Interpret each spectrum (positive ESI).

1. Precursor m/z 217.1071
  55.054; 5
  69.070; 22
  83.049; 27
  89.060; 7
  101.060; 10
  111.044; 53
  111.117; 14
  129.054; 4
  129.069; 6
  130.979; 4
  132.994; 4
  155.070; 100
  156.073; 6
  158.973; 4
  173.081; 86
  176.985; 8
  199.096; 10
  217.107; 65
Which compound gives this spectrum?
Ion formula C10H17O5+; adduct and structure open. (p = 0.99). Elutes at 5.2 min.
Assigned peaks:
- 217.107: C10H17O5+ precursor
- 199.096: C10H15O4+
- 173.081: C8H13O4+
- 155.070: C8H11O3+
- 129.054: C6H9O3+
- 111.117: C8H15+
- 111.044: C6H7O2+
- 101.060: C5H9O2+
- 89.060: C4H9O2+
- 83.049: C5H7O+
- 69.070: C5H9+
- 55.054: C4H7+

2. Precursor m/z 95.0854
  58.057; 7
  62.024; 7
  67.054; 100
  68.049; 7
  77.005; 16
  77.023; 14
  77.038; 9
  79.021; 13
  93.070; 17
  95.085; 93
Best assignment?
Ion formula C7H11+; adduct and structure open. Possibly formed in the source. (p = 1.00). Elutes at 5.3 min.
Assigned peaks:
- 95.085: C7H11+ precursor
- 67.054: C5H7+

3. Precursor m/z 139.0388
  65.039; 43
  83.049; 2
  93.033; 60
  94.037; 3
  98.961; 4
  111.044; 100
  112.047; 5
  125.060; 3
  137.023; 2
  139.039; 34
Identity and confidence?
Ion formula C7H7O3+; adduct and structure open. (p = 1.00). Elutes at 5.3 min.
Assigned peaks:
- 139.039: C7H7O3+ precursor
- 111.044: C6H7O2+
- 93.033: C6H5O+
- 65.039: C5H5+

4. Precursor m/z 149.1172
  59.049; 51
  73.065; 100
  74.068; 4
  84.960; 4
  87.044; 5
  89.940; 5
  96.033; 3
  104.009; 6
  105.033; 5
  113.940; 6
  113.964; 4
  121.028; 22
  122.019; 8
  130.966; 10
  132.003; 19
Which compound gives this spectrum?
Ion C7H17O3+, likely [M+H]+ of C7H16O3; structure open. Likely class: Organooxygen compounds. (p = 0.98). Elutes at 5.3 min.
Assigned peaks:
- 87.044: C4H7O2+
- 73.065: C4H9O+
- 59.049: C3H7O+

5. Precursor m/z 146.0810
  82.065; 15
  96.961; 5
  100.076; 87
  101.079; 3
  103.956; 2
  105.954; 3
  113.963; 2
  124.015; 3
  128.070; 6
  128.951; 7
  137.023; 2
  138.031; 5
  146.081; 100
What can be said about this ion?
Ion C6H12NO3+, likely [M+H]+ of C6H11NO3; structure open. Likely class: Carboxylic acids and derivatives. (p = 0.98). Elutes at 5.4 min.
Assigned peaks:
- 146.081: C6H12NO3+ precursor
- 128.070: C6H10NO2+
- 100.076: C5H10NO+
- 82.065: C5H8N+
Ranked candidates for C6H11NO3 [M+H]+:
- CN1CC(O)CC1C(=O)O 0.07
- O=C(O)C1CCC(O)CN1 0.06
- not listed 0.87

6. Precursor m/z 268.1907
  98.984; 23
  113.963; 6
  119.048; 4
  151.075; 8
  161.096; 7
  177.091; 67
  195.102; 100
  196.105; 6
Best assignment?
Ion formula C15H26NO3+; adduct and structure open. (p = 0.99). Elutes at 5.4 min.
Assigned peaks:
- 195.102: C11H15O3+
- 151.075: C9H11O2+
- 119.048: C8H7O+

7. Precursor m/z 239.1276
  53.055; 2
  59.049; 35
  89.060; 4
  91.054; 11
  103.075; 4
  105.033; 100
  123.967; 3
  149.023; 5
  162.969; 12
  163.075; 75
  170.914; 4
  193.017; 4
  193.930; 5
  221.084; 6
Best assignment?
Ion C13H19O4+, likely [M+H]+ of C13H18O4; structure open. (p = 0.98). Elutes at 5.4 min.
Assigned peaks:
- 163.075: C10H11O2+
- 105.033: C7H5O+
- 91.054: C7H7+
- 59.049: C3H7O+
Ranked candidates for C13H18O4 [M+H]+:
- 2-[2-(2-methoxyethoxy)ethoxy]-1-phenylethanone, COCCOCCOCC(=O)c1ccccc1 0.14
- 1-(2-hydroxypropoxy)propan-2-yl benzoate, CC(O)COCC(C)OC(=O)c1ccccc1 0.09
- not listed 0.77

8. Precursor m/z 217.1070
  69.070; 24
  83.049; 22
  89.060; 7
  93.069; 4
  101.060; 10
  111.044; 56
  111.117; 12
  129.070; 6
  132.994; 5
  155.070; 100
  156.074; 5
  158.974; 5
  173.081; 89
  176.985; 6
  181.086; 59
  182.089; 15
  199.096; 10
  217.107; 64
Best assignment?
Ion formula C10H17O5+; adduct and structure open. (p = 0.99). Elutes at 5.4 min.
Assigned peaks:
- 217.107: C10H17O5+ precursor
- 199.096: C10H15O4+
- 181.086: C10H13O3+
- 173.081: C8H13O4+
- 155.070: C8H11O3+
- 111.117: C8H15+
- 111.044: C6H7O2+
- 101.060: C5H9O2+
- 93.069: C7H9+
- 89.060: C4H9O2+
- 83.049: C5H7O+
- 69.070: C5H9+

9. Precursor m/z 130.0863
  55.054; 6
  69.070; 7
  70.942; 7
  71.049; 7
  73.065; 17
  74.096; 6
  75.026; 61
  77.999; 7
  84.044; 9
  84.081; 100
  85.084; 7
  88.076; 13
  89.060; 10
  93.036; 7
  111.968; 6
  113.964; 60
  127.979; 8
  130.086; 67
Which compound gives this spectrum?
Ion C6H12NO2+, likely [M+H]+ of C6H11NO2; structure open. (p = 0.96). Elutes at 5.4 min.
Assigned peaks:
- 130.086: C6H12NO2+ precursor
- 89.060: C4H9O2+
- 88.076: C4H10NO+
- 84.081: C5H10N+
- 84.044: C4H6NO+
- 74.096: C4H12N+
- 73.065: C4H9O+
- 71.049: C4H7O+
- 69.070: C5H9+
- 55.054: C4H7+
Ranked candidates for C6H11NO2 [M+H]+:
- Pipecolic acid, O=C(O)C1CCCCN1 0.11
- cycloleucine, NC1(C(=O)O)CCCC1 0.04
- not listed 0.85

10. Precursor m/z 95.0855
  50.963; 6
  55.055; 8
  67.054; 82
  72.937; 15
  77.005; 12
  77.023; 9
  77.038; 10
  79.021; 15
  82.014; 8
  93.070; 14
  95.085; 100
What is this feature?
Ion formula C7H11+; adduct and structure open. Possibly formed in the source. (p = 1.00). Elutes at 5.4 min.
Assigned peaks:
- 95.085: C7H11+ precursor
- 67.054: C5H7+
- 55.055: C4H7+

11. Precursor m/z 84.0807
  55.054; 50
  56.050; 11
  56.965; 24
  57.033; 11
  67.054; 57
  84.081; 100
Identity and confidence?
Ion C5H10N+, likely [M+H]+ of C5H9N; structure open. (p = 0.92). Elutes at 5.5 min.
Assigned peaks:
- 84.081: C5H10N+ precursor
- 67.054: C5H7+
- 56.050: C3H6N+
- 55.054: C4H7+
Ranked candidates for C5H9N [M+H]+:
- 1,2,3,6-Tetrahydropyridine, C1=CCNCC1 0.13
- 3-methyl-2-azabicyclo[2.1.0]pentane, CC1NC2CC12 0.11
- 5-methyl-1-azaspiro[2.2]pentane, CC1CC12CN2 0.11
- 3-azabicyclo[3.1.0]hexane, C1NCC2CC12 0.06
- not listed 0.59

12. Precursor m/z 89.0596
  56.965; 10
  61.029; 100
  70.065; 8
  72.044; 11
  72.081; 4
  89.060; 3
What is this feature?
Ion formula C4H9O2+; adduct and structure open. Possibly formed in the source. (p = 0.98). Elutes at 5.5 min.
Assigned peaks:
- 89.060: C4H9O2+ precursor
- 61.029: C2H5O2+

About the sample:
The study covers: Aspergillaceae sp., Meruliaceae sp.
Acquired on: Q Exactive Plus
Sample metadata: material: unwetted wood shavings; extract: 50/50 methanol/water
Project: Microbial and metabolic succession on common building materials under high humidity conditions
